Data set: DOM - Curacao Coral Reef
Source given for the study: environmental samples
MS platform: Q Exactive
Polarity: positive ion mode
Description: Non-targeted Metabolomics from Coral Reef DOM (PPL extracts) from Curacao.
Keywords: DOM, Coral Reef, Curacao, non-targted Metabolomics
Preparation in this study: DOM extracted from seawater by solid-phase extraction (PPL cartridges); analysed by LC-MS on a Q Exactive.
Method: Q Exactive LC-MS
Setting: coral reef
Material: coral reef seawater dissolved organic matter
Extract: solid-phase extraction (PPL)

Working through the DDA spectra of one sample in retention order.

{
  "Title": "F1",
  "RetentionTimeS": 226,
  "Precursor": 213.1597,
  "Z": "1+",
  "data": [[98.0963, 312], [100.0756, 1986, "C5H10NO+"], [126.0912, 626, "C7H12NO+"], [153.1385, 2780, "C9H17N2+"], [154.1225, 9999, "C9H16NO+"], [171.1492, 637, "C9H19N2O+"], [213.1596, 4563, "precursor"]]
}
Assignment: The ion is C11H21N2O2+.

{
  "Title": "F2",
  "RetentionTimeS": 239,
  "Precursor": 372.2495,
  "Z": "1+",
  "data": [[89.0599, 1300], [100.0757, 519, "C5H10NO+"], [100.1120, 1791, "C6H14N+"], [111.0440, 1053, "C6H7O2+"], [128.0706, 1200, "C6H10NO2+"], [133.0859, 744], [140.0699, 742, "C7H10NO2+"], [172.8122, 349], [182.1539, 2455, "C11H20NO+"], [210.1488, 9999, "C12H20NO2+"], [227.1455, 413], [227.1756, 873, "C12H23N2O2+"], [228.1595, 2658, "C12H22NO3+"], [245.1855, 1113, "C12H25N2O3+"], [337.2122, 4304, "C18H29N2O4+"], [354.2383, 1592, "C18H32N3O4+"], [355.2229, 2038, "C18H31N2O5+"], [368.8390, 395], [372.2505, 2119, "precursor"]]
}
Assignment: C18H34N3O5+; most likely C18H33N3O5 as [M+H]+. No structure assigned. Class: Fatty Acyls.

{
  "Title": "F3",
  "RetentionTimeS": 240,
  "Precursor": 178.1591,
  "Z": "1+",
  "data": [[91.0542, 219], [105.0698, 9999, "C8H9+"], [119.0491, 782], [178.1588, 2983, "precursor"]]
}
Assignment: The ion is C12H20N+. Class: Benzene and substituted derivatives.
